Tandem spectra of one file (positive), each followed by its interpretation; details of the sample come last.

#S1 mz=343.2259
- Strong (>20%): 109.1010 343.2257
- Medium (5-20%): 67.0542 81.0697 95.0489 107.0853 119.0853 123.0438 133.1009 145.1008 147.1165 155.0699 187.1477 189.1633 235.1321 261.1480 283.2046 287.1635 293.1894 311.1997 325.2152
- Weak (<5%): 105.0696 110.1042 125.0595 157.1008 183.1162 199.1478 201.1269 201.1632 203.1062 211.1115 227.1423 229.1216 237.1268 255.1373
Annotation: The ion is C22H31O3+. Confidence 1.00. Elutes at 6.5 min.
Peak assignments: 67.0542: C5H7+; 81.0697: C6H9+; 95.0489: C6H7O+; 107.0853: C8H11+; 109.1010: C8H13+; 119.0853: C9H11+; 123.0438: C7H7O2+; 125.0595: C7H9O2+; 133.1009: C10H13+; 145.1008: C11H13+ (C11H18O3 lost); 147.1165: C11H15+ (C11H16O3 lost); 155.0699: C8H11O3+ (C14H20 lost); 187.1477: C14H19+ (C8H12O3 lost); 189.1633: C14H21+ (C8H10O3 lost); 201.1269: C14H17O+ (C8H14O2 lost); 235.1321: C14H19O3+ (C8H12 lost); 255.1373: C17H19O2+ (C5H12O lost); 261.1480: C16H21O3+ (C6H10 lost); 283.2046: C20H27O+ (C2H4O2 lost); 287.1635: C18H23O3+ (C4H8 lost); 293.1894: C21H25O+ (CH6O2 lost); 311.1997: C21H27O2+ (CH4O lost); 325.2152: C22H29O2+ (H2O lost); 343.2257: C22H31O3+ precursor

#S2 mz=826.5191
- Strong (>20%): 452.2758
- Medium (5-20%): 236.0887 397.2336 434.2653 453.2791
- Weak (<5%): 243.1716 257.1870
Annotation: No confident match or formula. Elutes at 6.5 min.

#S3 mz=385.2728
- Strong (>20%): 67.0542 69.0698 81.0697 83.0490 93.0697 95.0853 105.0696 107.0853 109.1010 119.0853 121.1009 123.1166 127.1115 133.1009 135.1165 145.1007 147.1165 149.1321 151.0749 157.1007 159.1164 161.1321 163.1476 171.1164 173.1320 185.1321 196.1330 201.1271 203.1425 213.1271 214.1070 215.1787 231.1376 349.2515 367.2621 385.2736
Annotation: The ion is C25H37O3+. Confidence 1.00. Elutes at 6.6 min.
Peak assignments: 67.0542: C5H7+; 69.0698: C5H9+; 81.0697: C6H9+; 83.0490: C5H7O+; 93.0697: C7H9+; 95.0853: C7H11+; 105.0696: C8H9+; 107.0853: C8H11+; 109.1010: C8H13+; 119.0853: C9H11+; 121.1009: C9H13+; 123.1166: C9H15+; 127.1115: C8H15O+; 133.1009: C10H13+; 135.1165: C10H15+; 145.1007: C11H13+; 147.1165: C11H15+; 149.1321: C11H17+; 151.0749: C9H11O2+; 157.1007: C12H13+; 159.1164: C12H15+; 161.1321: C12H17+; 163.1476: C12H19+; 171.1164: C13H15+; 173.1320: C13H17+; 185.1321: C14H17+; 201.1271: C14H17O+ (C11H20O2 lost); 203.1425: C14H19O+ (C11H18O2 lost); 213.1271: C15H17O+ (C10H20O2 lost); 215.1787: C16H23+ (C9H14O3 lost); 231.1376: C15H19O2+ (C10H18O lost); 349.2515: C25H33O+ (2 H2O lost); 367.2621: C25H35O2+ (H2O lost); 385.2736: C25H37O3+ precursor

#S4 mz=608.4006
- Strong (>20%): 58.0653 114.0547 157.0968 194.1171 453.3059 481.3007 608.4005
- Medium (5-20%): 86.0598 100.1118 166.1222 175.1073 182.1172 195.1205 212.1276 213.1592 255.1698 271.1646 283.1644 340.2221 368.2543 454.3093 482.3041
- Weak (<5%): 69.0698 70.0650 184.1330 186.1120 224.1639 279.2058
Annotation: C31H54N5O7+; most likely C31H53N5O7 as [M+H]+. No structure assigned. Confidence 1.00. Elutes at 6.6 min.
Peak assignments: 58.0653: C3H8N+; 69.0698: C5H9+; 70.0650: C4H8N+; 86.0598: C4H8NO+; 100.1118: C6H14N+; 114.0547: C5H8NO2+; 157.0968: C7H13N2O2+; 166.1222: C10H16NO+; 175.1073: C7H15N2O3+; 182.1172: C10H16NO2+; 184.1330: C10H18NO2+; 186.1120: C9H16NO3+; 194.1171: C11H16NO2+; 212.1276: C11H18NO3+; 213.1592: C11H21N2O2+; 224.1639: C13H22NO2+; 255.1698: C13H23N2O3+; 271.1646: C13H23N2O4+; 279.2058: C16H27N2O2+; 283.1644: C14H23N2O4+; 340.2221: C17H30N3O4+; 368.2543: C19H34N3O4+; 453.3059: C23H41N4O5+ (C8H13NO2 lost); 481.3007: C24H41N4O6+ (C7H13NO lost); 608.4005: C31H54N5O7+ precursor
Structure candidates for C31H53N5O7 [M+H]+, most likely first: CCC(C)C1NC(=O)C2CCCN2C(=O)C(C(C)CC)OC(=O)CCNC(=O)C(C)N(C)C(=O)C(C(C)CC)N(C)C1=O: 0.07; CCC(C)C1N=C(O)C2CCCN2C(=O)C(CC(C)C)OC(=O)CCN=C(O)C(C)N(C)C(=O)C(C(C)CC)N(C)C1=O: 0.06; other: 0.87

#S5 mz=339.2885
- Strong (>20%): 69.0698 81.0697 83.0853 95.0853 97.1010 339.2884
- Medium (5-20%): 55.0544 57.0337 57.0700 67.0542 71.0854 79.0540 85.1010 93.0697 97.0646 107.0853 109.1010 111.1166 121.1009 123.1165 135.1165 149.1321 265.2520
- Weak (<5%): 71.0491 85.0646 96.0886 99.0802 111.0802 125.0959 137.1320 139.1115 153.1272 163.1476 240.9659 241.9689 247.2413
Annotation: The ion is C21H39O3+. Possibly formed in the source. Confidence 1.00. Elutes at 6.6 min.
Peak assignments: 55.0544: C4H7+; 57.0337: C3H5O+; 57.0700: C4H9+; 67.0542: C5H7+; 69.0698: C5H9+; 71.0491: C4H7O+; 71.0854: C5H11+; 79.0540: C6H7+; 81.0697: C6H9+; 83.0853: C6H11+; 85.0646: C5H9O+; 85.1010: C6H13+; 93.0697: C7H9+; 95.0853: C7H11+; 97.0646: C6H9O+; 97.1010: C7H13+; 99.0802: C6H11O+; 107.0853: C8H11+; 109.1010: C8H13+; 111.0802: C7H11O+; 111.1166: C8H15+; 121.1009: C9H13+; 123.1165: C9H15+; 125.0959: C8H13O+; 135.1165: C10H15+; 137.1320: C10H17+; 139.1115: C9H15O+; 149.1321: C11H17+ (C10H22O3 lost); 153.1272: C10H17O+ (C11H22O2 lost); 163.1476: C12H19+ (C9H20O3 lost); 247.2413: C18H31+ (C3H8O3 lost); 265.2520: C18H33O+ (C3H6O2 lost); 339.2884: C21H39O3+ precursor

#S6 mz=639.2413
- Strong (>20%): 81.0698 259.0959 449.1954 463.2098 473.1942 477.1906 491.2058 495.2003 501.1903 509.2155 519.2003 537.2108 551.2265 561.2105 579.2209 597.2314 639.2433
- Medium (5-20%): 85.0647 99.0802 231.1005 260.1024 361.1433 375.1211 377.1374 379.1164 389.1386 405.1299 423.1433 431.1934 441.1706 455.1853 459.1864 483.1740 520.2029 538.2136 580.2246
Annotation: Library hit: CC1(OC(C)=O)C(=O)C2=COC3(CCCC(C)O3)CC2C(=C2C(=O)C(C)(OC(C)=O)C(=O)C3=COC4(C=C32)CCCC(C)O4)C1=O; C34H38O12; [M+H]+. A positional isomer or stereoisomer could give the same spectrum. Elutes at 6.5 min.
Peak assignments: 81.0698: C6H9+; 85.0647: C5H9O+; 99.0802: C6H11O+; 231.1005: C14H15O3+; 259.0959: C15H15O4+; 361.1433: C23H21O4+; 375.1211: C23H19O5+; 377.1374: C23H21O5+; 379.1164: C22H19O6+; 389.1386: C24H21O5+; 423.1433: C24H23O7+; 449.1954: C27H29O6+ (C7H10O6 lost); 455.1853: C29H27O5+ (C5H12O7 lost); 459.1864: C21H31O11+ (C13H8O lost); 463.2098: C28H31O6+ (C6H8O6 lost); 473.1942: C29H29O6+ (C5H10O6 lost); 477.1906: C28H29O7+ (C6H10O5 lost); 491.2058: C29H31O7+ (C5H8O5 lost); 495.2003: C28H31O8+ (C6H8O4 lost); 501.1903: C30H29O7+ (C4H10O5 lost); 509.2155: C29H33O8+ (C5H6O4 lost); 519.2003: C30H31O8+ (C4H8O4 lost); 537.2108: C30H33O9+ (C4H6O3 lost); 551.2265: C31H35O9+ (C3H4O3 lost); 561.2105: C32H33O9+ (C2H6O3 lost); 579.2209: C32H35O10+ (C2H4O2 lost); 597.2314: C32H37O11+ (C2H2O lost); 639.2433: C34H39O12+ precursor

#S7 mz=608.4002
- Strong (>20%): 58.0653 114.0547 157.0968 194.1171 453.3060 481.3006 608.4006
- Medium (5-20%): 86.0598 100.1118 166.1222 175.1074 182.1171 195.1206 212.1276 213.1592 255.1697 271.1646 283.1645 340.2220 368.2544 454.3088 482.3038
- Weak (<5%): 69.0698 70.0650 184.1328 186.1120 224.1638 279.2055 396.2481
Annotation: C31H54N5O7+; most likely C31H53N5O7 as [M+H]+. No structure assigned. Confidence 1.00. Elutes at 6.4 min.
Peak assignments: 58.0653: C3H8N+; 69.0698: C5H9+; 70.0650: C4H8N+; 86.0598: C4H8NO+; 100.1118: C6H14N+; 114.0547: C5H8NO2+; 157.0968: C7H13N2O2+; 166.1222: C10H16NO+; 175.1074: C7H15N2O3+; 182.1171: C10H16NO2+; 186.1120: C9H16NO3+; 194.1171: C11H16NO2+; 212.1276: C11H18NO3+; 213.1592: C11H21N2O2+; 224.1638: C13H22NO2+; 255.1697: C13H23N2O3+; 271.1646: C13H23N2O4+; 279.2055: C16H27N2O2+; 283.1645: C14H23N2O4+; 340.2220: C17H30N3O4+; 368.2544: C19H34N3O4+; 453.3060: C23H41N4O5+ (C8H13NO2 lost); 481.3006: C24H41N4O6+ (C7H13NO lost); 608.4006: C31H54N5O7+ precursor
Structure candidates for C31H53N5O7 [M+H]+, most likely first: CCC(C)C1NC(=O)C2CCCN2C(=O)C(C(C)CC)OC(=O)CCNC(=O)C(C)N(C)C(=O)C(C(C)CC)N(C)C1=O: 0.07; CCC(C)C1N=C(O)C2CCCN2C(=O)C(CC(C)C)OC(=O)CCN=C(O)C(C)N(C)C(=O)C(C(C)CC)N(C)C1=O: 0.06; other: 0.87

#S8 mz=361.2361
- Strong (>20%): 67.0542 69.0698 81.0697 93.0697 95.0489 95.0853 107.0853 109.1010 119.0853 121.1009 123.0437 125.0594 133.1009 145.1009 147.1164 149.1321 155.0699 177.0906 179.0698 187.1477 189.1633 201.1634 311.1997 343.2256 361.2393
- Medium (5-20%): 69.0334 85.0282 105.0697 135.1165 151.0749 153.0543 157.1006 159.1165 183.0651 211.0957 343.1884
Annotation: The ion is C22H33O4+. Confidence 1.00. Elutes at 6.5 min.
Peak assignments: 67.0542: C5H7+; 69.0334: C4H5O+; 69.0698: C5H9+; 81.0697: C6H9+; 85.0282: C4H5O2+; 93.0697: C7H9+; 95.0489: C6H7O+; 95.0853: C7H11+; 105.0697: C8H9+; 107.0853: C8H11+; 109.1010: C8H13+; 119.0853: C9H11+; 121.1009: C9H13+; 123.0437: C7H7O2+; 125.0594: C7H9O2+; 133.1009: C10H13+; 135.1165: C10H15+; 145.1009: C11H13+; 147.1164: C11H15+; 149.1321: C11H17+; 151.0749: C9H11O2+; 153.0543: C8H9O3+; 155.0699: C8H11O3+; 157.1006: C12H13+; 159.1165: C12H15+; 177.0906: C11H13O2+ (C11H20O2 lost); 179.0698: C10H11O3+ (C12H22O lost); 183.0651: C9H11O4+ (C13H22 lost); 187.1477: C14H19+ (C8H14O4 lost); 189.1633: C14H21+ (C8H12O4 lost); 201.1634: C15H21+ (C7H12O4 lost); 211.0957: C11H15O4+ (C11H18 lost); 311.1997: C21H27O2+ (CH6O2 lost); 343.2256: C22H31O3+ (H2O lost); 361.2393: C22H33O4+ precursor

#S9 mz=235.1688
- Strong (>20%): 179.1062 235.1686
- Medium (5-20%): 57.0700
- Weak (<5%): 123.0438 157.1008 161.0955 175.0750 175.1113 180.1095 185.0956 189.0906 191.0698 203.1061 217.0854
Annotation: C15H23O2+; most likely C15H22O2 as [M+H]+. No structure assigned. Confidence 0.94. Elutes at 6.5 min.
Peak assignments: 57.0700: C4H9+ (C11H14O2 lost); 123.0438: C7H7O2+ (C8H16 lost); 175.1113: C12H15O+ (C3H8O lost); 179.1062: C11H15O2+ (C4H8 lost); 235.1686: C15H23O2+ precursor
Structure candidates for C15H22O2 [M+H]+, most likely first: 3,5-Ditert-butyl-4-hydroxybenzaldehyde, CC(C)(C)c1cc(C=O)cc(C(C)(C)C)c1O: 0.38; 3,5-Di-tert-butylsalicylaldehyde, CC(C)(C)c1cc(C=O)c(O)c(C(C)(C)C)c1: 0.19; 3,5-Di-tert-butylbenzoic acid, CC(C)(C)c1cc(C(=O)O)cc(C(C)(C)C)c1: 0.04; other: 0.39

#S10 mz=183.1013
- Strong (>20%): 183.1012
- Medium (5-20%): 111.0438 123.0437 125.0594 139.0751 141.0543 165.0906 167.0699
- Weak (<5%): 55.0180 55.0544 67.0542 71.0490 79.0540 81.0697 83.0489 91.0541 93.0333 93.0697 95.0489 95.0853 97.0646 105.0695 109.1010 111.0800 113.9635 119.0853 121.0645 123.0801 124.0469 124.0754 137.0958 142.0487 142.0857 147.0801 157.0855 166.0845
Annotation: The ion is C10H15O3+. Possibly formed in the source. Confidence 1.00. Elutes at 6.5 min.
Peak assignments: 55.0180: C3H3O+ (C7H12O2 lost); 55.0544: C4H7+ (C6H8O3 lost); 67.0542: C5H7+ (C5H8O3 lost); 71.0490: C4H7O+ (C6H8O2 lost); 79.0540: C6H7+ (C4H8O3 lost); 81.0697: C6H9+ (C4H6O3 lost); 83.0489: C5H7O+ (C5H8O2 lost); 91.0541: C7H7+ (C3H8O3 lost); 93.0333: C6H5O+ (C4H10O2 lost); 93.0697: C7H9+ (C3H6O3 lost); 95.0489: C6H7O+ (C4H8O2 lost); 95.0853: C7H11+ (C3H4O3 lost); 97.0646: C6H9O+ (C4H6O2 lost); 105.0695: C8H9+ (C2H6O3 lost); 109.1010: C8H13+ (C2H2O3 lost); 111.0438: C6H7O2+ (C4H8O lost); 111.0800: C7H11O+ (C3H4O2 lost); 119.0853: C9H11+ (CH2O2 + H2O lost); 121.0645: C8H9O+ (C2H6O2 lost); 123.0437: C7H7O2+ (C3H8O lost); 123.0801: C8H11O+ (C2H4O2 lost); 125.0594: C7H9O2+ (C3H6O lost); 137.0958: C9H13O+ (CH2O2 lost); 139.0751: C8H11O2+ (C2H4O lost); 141.0543: C7H9O3+ (C3H6 lost); 147.0801: C10H11O+ (2 H2O lost); 157.0855: C8H13O3+ (C2H2 lost); 165.0906: C10H13O2+ (H2O lost); 167.0699: C9H11O3+ (CH4 lost); 183.1012: C10H15O3+ precursor

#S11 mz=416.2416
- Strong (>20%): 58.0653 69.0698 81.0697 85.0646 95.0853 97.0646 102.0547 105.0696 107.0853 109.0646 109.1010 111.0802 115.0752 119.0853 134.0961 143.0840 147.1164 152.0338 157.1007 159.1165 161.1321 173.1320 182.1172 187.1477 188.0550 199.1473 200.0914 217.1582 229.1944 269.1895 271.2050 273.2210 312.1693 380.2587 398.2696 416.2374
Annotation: The ion is C24H34NO5+. Confidence 0.99. Elutes at 6.5 min.
Peak assignments: 58.0653: C3H8N+; 69.0698: C5H9+; 81.0697: C6H9+; 85.0646: C5H9O+; 95.0853: C7H11+; 97.0646: C6H9O+; 102.0547: C4H8NO2+; 105.0696: C8H9+; 107.0853: C8H11+; 109.0646: C7H9O+; 109.1010: C8H13+; 111.0802: C7H11O+; 115.0752: C6H11O2+; 119.0853: C9H11+; 134.0961: C9H12N+; 147.1164: C11H15+; 152.0338: C7H6NO3+; 157.1007: C12H13+; 159.1165: C12H15+; 161.1321: C12H17+; 173.1320: C13H17+; 182.1172: C10H16NO2+; 187.1477: C14H19+; 188.0550: C7H10NO5+; 199.1473: C15H19+; 200.0914: C9H14NO4+; 217.1582: C15H21O+ (C9H13NO4 lost); 229.1944: C17H25+ (C7H9NO5 lost); 269.1895: C19H25O+ (C5H9NO4 lost); 271.2050: C19H27O+ (C5H7NO4 lost); 273.2210: C19H29O+ (C5H5NO4 lost); 416.2374: C24H34NO5+ precursor

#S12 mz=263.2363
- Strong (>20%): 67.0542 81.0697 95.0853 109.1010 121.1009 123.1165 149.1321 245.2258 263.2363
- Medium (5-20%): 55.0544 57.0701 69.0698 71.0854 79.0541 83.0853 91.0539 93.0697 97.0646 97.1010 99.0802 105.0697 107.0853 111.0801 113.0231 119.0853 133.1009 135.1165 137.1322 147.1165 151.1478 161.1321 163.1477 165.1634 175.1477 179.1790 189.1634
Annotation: The ion is C18H31O+. Confidence 1.00. Elutes at 6.5 min.
Peak assignments: 55.0544: C4H7+; 57.0701: C4H9+; 67.0542: C5H7+ (C13H24O lost); 69.0698: C5H9+ (C13H22O lost); 71.0854: C5H11+ (C13H20O lost); 79.0541: C6H7+ (C12H24O lost); 81.0697: C6H9+ (C12H22O lost); 83.0853: C6H11+ (C12H20O lost); 91.0539: C7H7+ (C11H24O lost); 93.0697: C7H9+ (C11H22O lost); 95.0853: C7H11+ (C11H20O lost); 97.0646: C6H9O+ (C12H22 lost); 97.1010: C7H13+ (C11H18O lost); 99.0802: C6H11O+ (C12H20 lost); 105.0697: C8H9+ (C10H22O lost); 107.0853: C8H11+ (C10H20O lost); 109.1010: C8H13+ (C10H18O lost); 111.0801: C7H11O+ (C11H20 lost); 119.0853: C9H11+ (C9H20O lost); 121.1009: C9H13+ (C9H18O lost); 123.1165: C9H15+ (C9H16O lost); 133.1009: C10H13+ (C8H18O lost); 135.1165: C10H15+ (C8H16O lost); 137.1322: C10H17+ (C8H14O lost); 147.1165: C11H15+ (C7H16O lost); 149.1321: C11H17+ (C7H14O lost); 151.1478: C11H19+ (C7H12O lost); 161.1321: C12H17+ (C6H14O lost); 163.1477: C12H19+ (C6H12O lost); 165.1634: C12H21+ (C6H10O lost); 175.1477: C13H19+ (C5H12O lost); 179.1790: C13H23+ (C5H8O lost); 189.1634: C14H21+ (C4H10O lost); 245.2258: C18H29+ (H2O lost); 263.2363: C18H31O+ precursor

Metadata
MS platform: Q Exactive
Run type: pooled QC
Method: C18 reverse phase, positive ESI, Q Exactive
Study: Chemical and Genetic Fungal Diversity
